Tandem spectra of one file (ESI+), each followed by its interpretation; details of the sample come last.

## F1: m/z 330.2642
LARGE | 81.0705 [C6H9+] 83.0862 [C6H11+] 93.0704 [C7H9+] 95.0860 [C7H11+] 97.1016 [C7H13+] 99.0809 [C6H11O+] 107.0859 [C8H11+] 109.1015 [C8H13+] 121.1014 125.0963 133.1012 151.1117 [C10H15O+] 161.1324 [C12H17+] 179.1430 [C12H19O+] 189.1121 [C9H17O4+] 275.1278 277.2160 [C18H29O2+] 278.2193 295.2262 [C18H31O3+]
SMALL | 79.0556 91.0548 [C7H7+] 105.0702 [C8H9+] 111.0821 113.0977 119.0858 [C9H11+] 123.1170 [C9H15+] 135.1168 [C10H15+] 149.0597 [C9H9O2+] 149.1345 153.0911 [C9H13O2+] 163.1118 [C11H15O+] 171.1039 190.1155 247.1327 251.2003 [C16H27O2+] 259.2056 [C18H27O+]
Assignment: Ion C18H36NO4+, likely [M+NH4]+ of C18H32O4; structure open. Class: Fatty Acyls. tR 283 s.

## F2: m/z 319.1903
LARGE | 177.0546 [C10H9O3+] 195.0652 [C10H11O4+] 251.1276 [C14H19O4+]
SMALL | 81.0704 85.1017 93.0703 95.0860 [C7H11+] 107.0858 [C8H11+] 121.0650 [C8H9O+] 123.0442 123.1170 133.0647 [C9H9O+] 149.0596 153.0546 [C8H9O3+] 157.0495 [C7H9O4+] 175.0753 178.0579 189.1273 [C13H17O+] 193.0861 [C11H13O3+] 196.0686 199.1118 209.0801 215.1066 217.1223 [C14H17O2+] 227.1069 231.1021 233.1172 [C14H17O3+] 235.0964 [C13H15O4+] 245.1171 [C15H17O3+] 249.1117 [C14H17O4+] 252.1308 263.1277 [C15H19O4+] 275.1276 [C16H19O4+] 283.1685 301.1797 [C19H25O3+] 319.1897 [precursor]
Assignment: The ion is C19H27O4+. tR 275 s.

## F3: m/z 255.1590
LARGE | 135.1169 [C10H15+] 163.1117 [C11H15O+] 227.1277 [C12H19O4+]
SMALL | 79.0548 [C6H7+] 81.0704 [C6H9+] 83.0861 [C6H11+] 93.0703 [C7H9+] 95.0496 95.0860 [C7H11+] 97.0651 105.0702 107.0494 107.0859 [C8H11+] 109.1014 [C8H13+] 117.0700 119.0857 [C9H11+] 121.0650 121.1013 125.0599 136.1201 145.1011 [C11H13+] 146.1045 164.1151 181.1222 [C11H17O2+] 182.1256 209.1169 [C12H17O3+] 211.2056 228.1310 237.1846
Assignment: Ion C14H23O4+, likely [M+H]+ of C14H22O4; structure open. tR 280 s.

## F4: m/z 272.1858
LARGE | 163.1117 [C11H15O+] 227.1276 [C12H19O4+]
SMALL | 79.0548 81.0705 [C6H9+] 83.0861 [C6H11+] 93.0704 [C7H9+] 95.0860 [C7H11+] 97.0654 107.0507 107.0858 [C8H11+] 109.1016 [C8H13+] 119.0871 121.1013 125.0962 135.1169 [C10H15+] 136.1219 137.0964 145.1013 [C11H13+] 164.1152 181.1224 [C11H17O2+] 209.1203 228.1310 237.1845 240.2318 241.2350 255.1631
Assignment: Ion C14H26NO4+, likely [M+NH4]+ of C14H22O4; structure open. tR 282 s.

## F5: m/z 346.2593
LARGE | 79.0548 [C6H7+] 81.0705 [C6H9+] 83.0498 [C5H7O+] 83.0861 [C6H11+] 91.0547 [C7H7+] 93.0703 [C7H9+] 95.0496 [C6H7O+] 95.0860 [C7H11+] 99.0456 99.0819 105.0702 [C8H9+] 107.0859 [C8H11+] 109.0651 [C7H9O+] 109.1015 [C8H13+] 113.0964 [C7H13O+] 119.0858 [C9H11+] 121.1014 125.0963 127.1135 133.1012 135.1169 [C10H15+] 139.1136 147.1169 [C11H15+] 149.0981 151.1118 [C10H15O+] 155.1065 [C9H15O2+] 173.1196 [C12H15N+•] 193.1224 215.1309 247.2054 [C17H27O+] 254.2520 265.2159 [C17H29O2+] 284.2581 [C17H34NO2+] 293.2107 [C18H29O3+] 311.2215 [C18H31O4+] 329.1802
Assignment: The ion is C18H36NO5+. tR 282 s.

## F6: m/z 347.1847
LARGE | 81.0705 [C6H9+] 83.0497 [C5H7O+] 83.0861 [C6H11+] 85.0653 [C5H9O+] 91.0548 [C7H7+] 93.0704 [C7H9+] 95.0506 95.0860 [C7H11+] 97.0663 99.0445 [C5H7O2+] 107.0858 [C8H11+] 109.0664 109.1028 113.0600 [C6H9O2+] 113.0965 [C7H13O+] 119.0872 121.1014 123.0821 123.1172 [C9H15+] 125.0977 133.1014 135.0806 135.1170 [C10H15+] 141.0910 [C8H13O2+] 147.1168 [C11H15+] 149.0981 173.1195 189.1146 217.1222 [C14H17O2+] 235.1329 [C14H19O3+] 259.1327 [C16H19O3+] 261.1165 273.1168 329.1744 331.1954 347.1829 [precursor]
Assignment: The ion is C18H28NaO5+. Another ion of the same compound would help confirm this. tR 262 s.

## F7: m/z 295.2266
LARGE | 81.0704 [C6H9+] 93.0704 [C7H9+] 95.0860 [C7H11+] 107.0859 [C8H11+] 109.1015 [C8H13+] 121.1013 123.0806 125.0962 135.1168 [C10H15+] 149.1324 [C11H17+] 177.1637 [C13H21+]
SMALL | 79.0556 83.0861 [C6H11+] 85.0654 [C5H9O+] 97.0652 [C6H9O+] 99.0444 [C5H7O2+] 99.0808 [C6H11O+] 105.0703 [C8H9+] 109.0651 [C7H9O+] 111.0807 [C7H11O+] 119.0857 [C9H11+] 123.1170 [C9H15+] 133.0665 133.1012 135.0805 137.0960 [C9H13O+] 137.1324 [C10H17+] 139.1118 [C9H15O+] 145.1030 147.1169 [C11H15+] 151.1117 [C10H15O+] 178.1670 201.1637 [C15H21+] 277.1844 277.2207 279.2362
Assignment: Ion C18H31O3+, likely [M+H]+ of C18H30O3; structure open. tR 272 s.

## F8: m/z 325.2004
LARGE | 81.0705 [C6H9+] 83.0861 [C6H11+] 85.0655 [C5H9O+] 93.0714 95.0860 [C7H11+] 97.0653 [C6H9O+] 99.0445 [C5H7O2+] 99.0809 [C6H11O+] 105.0703 [C8H9+] 107.0859 [C8H11+] 109.0651 [C7H9O+] 109.1015 [C8H13+] 111.0807 [C7H11O+] 119.0858 [C9H11+] 121.1013 123.0807 125.0978 133.1013 137.0961 [C9H13O+] 139.1118 [C9H15O+] 143.1068 [C8H15O2+] 145.1015 [C11H13+] 147.1170 [C11H15+] 151.0755 [C9H11O2+] 151.1119 [C10H15O+] 153.0910 [C9H13O2+] 155.1088 163.1118 [C11H15O+] 165.0911 [C10H13O2+] 191.1068 [C12H15O2+] 233.1536 [C15H21O2+] 273.1848 289.1799 [C18H25O3+] 291.1952 307.1906 [C18H27O4+] 309.1333
Assignment: The ion is C18H29O5+. tR 269 s.

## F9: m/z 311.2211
LARGE | 79.0549 [C6H7+] 81.0705 [C6H9+] 83.0861 [C6H11+] 85.0654 [C5H9O+] 93.0714 95.0506 95.0860 [C7H11+] 97.1017 [C7H13+] 99.0445 [C5H7O2+] 99.0809 [C6H11O+] 105.0715 107.0495 [C7H7O+] 107.0871 109.1015 [C8H13+] 119.0872 121.1014 123.0806 125.0962 127.1119 [C8H15O+] 133.1029 135.1169 [C10H15+] 137.0961 [C9H13O+] 147.0440 [C9H7O2+] 147.1170 [C11H15+] 149.0960 [C10H13O+] 155.1066 [C9H15O2+] 163.1117 [C11H15O+] 165.1298 209.1171 [C12H17O3+] 237.1118 239.0912 275.2004 [C18H27O2+] 277.2208 293.1393 293.2159 311.2255 [precursor]
Assignment: The ion is C18H31O4+. tR 275 s.

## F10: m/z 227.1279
LARGE | 81.0705 [C6H9+] 93.0704 [C7H9+] 95.0860 [C7H11+] 107.0859 [C8H11+] 109.1015 [C8H13+] 135.1169 [C10H15+] 145.1012 [C11H13+] 163.1116 [C11H15O+] 227.1275 [precursor]
SMALL | 79.0549 [C6H7+] 83.0862 [C6H11+] 85.0654 [C5H9O+] 95.0496 [C6H7O+] 97.0663 97.1017 [C7H13+] 99.0445 [C5H7O2+] 99.0810 [C6H11O+] 105.0703 [C8H9+] 107.0496 [C7H7O+] 111.0807 [C7H11O+] 119.0871 121.1013 123.0806 123.1186 125.0977 127.1119 [C8H15O+] 133.1014 137.0963 [C9H13O+] 149.1347 151.1120 [C10H15O+] 164.1173 173.1195 181.1225 [C11H17O2+] 191.1435 209.1206 209.1534
Assignment: The ion is C12H19O4+. Possibly an in-source product of F4. tR 282 s.

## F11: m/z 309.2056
LARGE | 79.0556 81.0705 [C6H9+] 85.0654 [C5H9O+] 93.0704 [C7H9+] 95.0496 [C6H7O+] 95.0860 [C7H11+] 99.0445 [C5H7O2+] 99.0808 [C6H11O+] 105.0703 [C8H9+] 107.0495 [C7H7O+] 107.0859 [C8H11+] 109.1015 [C8H13+] 119.0872 121.1014 123.0806 125.0962 133.0648 [C9H9O+] 133.1012 135.0822 137.0597 [C8H9O2+] 145.1032 147.0804 [C10H11O+] 147.1167 [C11H15+] 149.0962 [C10H13O+] 151.1118 [C10H15O+] 161.0598 162.0676 193.1225 [C12H17O2+] 235.0760 267.1248 273.1894 275.2003 277.2162 291.1950 [C18H27O3+] 293.2159 309.2099 [precursor]
Assignment: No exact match. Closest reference: FA 18:3;O2 ([M+H-H2O]+ 293.2111), shifted by +15.9949 (+O). That gives C18H29O4+. The formula is firmer than the structure. tR 269 s.

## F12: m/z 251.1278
LARGE | 153.0546 [C8H9O3+] 177.0546 [C10H9O3+] 195.0652 [C10H11O4+] 251.1276 [precursor]
SMALL | 81.0705 85.0653 93.0705 95.0861 99.0444 99.0809 107.0858 109.1015 121.1015 123.0444 123.0805 133.1013 149.0597 154.0578 178.0580 196.0686 206.1539 224.1648 233.1172
Assignment: Ion C14H19O4+, likely [M+H]+ of C14H18O4; structure open. tR 276 s.

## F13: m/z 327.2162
LARGE | 81.0705 [C6H9+] 91.0548 [C7H7+] 93.0704 [C7H9+] 95.0860 [C7H11+] 99.0445 [C5H7O2+] 99.0809 [C6H11O+] 107.0859 [C8H11+] 109.1028 111.0807 [C7H11O+] 119.0872 125.0962 137.0961 [C9H13O+] 155.1066 [C9H15O2+] 181.0495 199.0602 [C9H11O5+] 291.1953 [C18H27O3+] 293.2103
SMALL | 79.0556 83.0861 [C6H11+] 95.0496 [C6H7O+] 97.1017 [C7H13+] 121.1013 123.0806 127.1119 [C8H15O+] 133.1012 135.1169 [C10H15+] 139.1136 147.1169 [C11H15+] 149.0961 [C10H13O+] 153.0930 165.0910 [C10H13O2+] 209.0446 263.2008 [C17H27O2+] 273.1894 275.2051 309.2066 [C18H29O4+]
Assignment: The ion is C18H31O5+. tR 275 s.

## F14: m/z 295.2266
LARGE | 79.0548 [C6H7+] 81.0705 [C6H9+] 83.0861 [C6H11+] 85.0654 [C5H9O+] 93.0704 [C7H9+] 95.0860 [C7H11+] 97.1017 [C7H13+] 99.0809 [C6H11O+] 105.0703 [C8H9+] 107.0859 [C8H11+] 109.0651 [C7H9O+] 109.1015 [C8H13+] 119.0857 [C9H11+] 121.1014 125.0963 133.0649 [C9H9O+] 133.1012 135.1169 [C10H15+] 137.0962 [C9H13O+] 147.1167 [C11H15+] 149.1325 [C11H17+] 151.1117 [C10H15O+] 161.1325 [C12H17+] 163.1117 [C11H15O+] 277.2159 [C18H29O2+] 278.2189
SMALL | 91.0547 [C7H7+] 95.0496 [C6H7O+] 111.0808 [C7H11O+] 123.0807 145.1012 [C11H13+] 179.1066 [C11H15O2+] 179.1430 [C12H19O+] 189.1147 225.0792 259.2052 [C18H27O+]
Assignment: The ion is C18H31O3+. tR 284 s.

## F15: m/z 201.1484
LARGE | 109.1015 [C8H13+] 125.0963 173.1172 [C9H17O3+]
SMALL | 79.0549 81.0704 [C6H9+] 83.0861 [C6H11+] 85.0654 89.0239 91.0547 [C7H7+] 93.0704 [C7H9+] 95.0860 [C7H11+] 97.1016 [C7H13+] 107.0859 [C8H11+] 110.1049 111.0808 [C7H11O+] 119.0857 [C9H11+] 121.1012 133.1012 135.0804 137.0962 [C9H13O+] 145.1013 147.1169 153.0911 155.1065 [C9H15O2+] 157.1221 159.1167 174.1205
Assignment: Ion C11H21O3+, likely [M+H]+ of C11H20O3; structure open. Class: Fatty Acyls. tR 275 s.
Structure candidates for C11H20O3 [M+H]+, most likely first: Ethyl 9-oxononanoate, CCOC(=O)CCCCCCCC=O 27% | something else 73%

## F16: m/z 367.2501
LARGE | 81.0705 [C6H9+] 93.0713 95.0860 [C7H11+] 107.0858 [C8H11+] 109.1028 367.2465 [precursor]
SMALL | 85.0653 [C5H9O+] 91.0557 95.0507 97.0652 [C6H9O+] 99.0445 [C5H7O2+] 99.0819 105.0714 109.0651 [C7H9O+] 111.0808 [C7H11O+] 119.0858 [C9H11+] 121.1012 123.0821 123.1171 [C9H15+] 125.0961 133.1013 135.1167 [C10H15+] 137.0961 [C9H13O+] 145.1014 [C11H13+] 147.1187 149.0961 [C10H13O+] 151.1117 [C10H15O+] 153.0929 163.1119 [C11H15O+] 165.0936 165.1271 [C11H17O+] 167.1068 [C10H15O2+] 181.1250 249.0754 275.2050 277.2161 [C18H29O2+]
Assignment: The ion is C21H35O5+. tR 271 s.

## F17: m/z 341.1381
LARGE | 165.0182 [C8H5O4+] 183.0288 [C8H7O5+] 285.0755 [C16H13O5+] 341.1382 [precursor]
SMALL | 81.0705 93.0704 95.0860 99.0809 107.0494 [C7H7O+] 107.0859 109.1017 119.0859 121.0651 [C8H9O+] 121.1014 123.0805 125.0962 133.1013 141.0182 147.0441 [C9H7O2+] 166.0216 179.0341 [C9H7O4+] 184.0321 191.0340 [C10H7O4+] 221.0807 [C12H13O4+] 277.2156 286.0789
Assignment: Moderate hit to 8-Prenylnaringenin, CC(C)=CCc1c(O)cc(O)c2c1OC(c1ccc(O)cc1)CC2=O; C20H20O5 as [M+H]+. The formula is firmer than the structure. The isomer 6-Prenylnaringenin (CC(C)=CCc1c(O)cc2c(c1O)C(=O)CC(c1ccc(O)cc1)O2) fits about as well. Belongs to Flavonoids. tR 284 s.

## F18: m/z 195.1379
LARGE | 81.0705 [C6H9+] 93.0704 [C7H9+] 95.0860 [C7H11+] 107.0859 [C8H11+] 109.1015 [C8H13+] 111.0807 [C7H11O+] 125.0978 133.1013 139.0754 [C8H11O2+] 149.1325 [C11H17+] 167.1430 [C11H19O+] 195.1409
SMALL | 79.0548 [C6H7+] 83.0497 [C5H7O+] 83.0869 85.0662 89.0603 91.0557 95.0507 105.0703 [C8H9+] 109.0663 110.1050 119.0858 [C9H11+] 121.1013 123.1170 [C9H15+] 135.0458 135.0805 135.1169 [C10H15+] 137.0961 [C9H13O+] 150.1359 151.1118 [C10H15O+] 151.1482 [C11H19+] 153.0931 159.1166 [C12H15+] 168.1464 177.1273 [C12H17O+]
Assignment: Ion C12H19O2+, likely [M+H]+ of C12H18O2; structure open. tR 280 s.

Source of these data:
Listed for the study as a whole: Homo sapiens, environmental samples
Instrument: Orbitrap (Q-Exactive)
Study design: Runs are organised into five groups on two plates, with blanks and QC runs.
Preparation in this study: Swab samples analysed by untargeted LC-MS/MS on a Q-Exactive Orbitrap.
Material: swab
Accession: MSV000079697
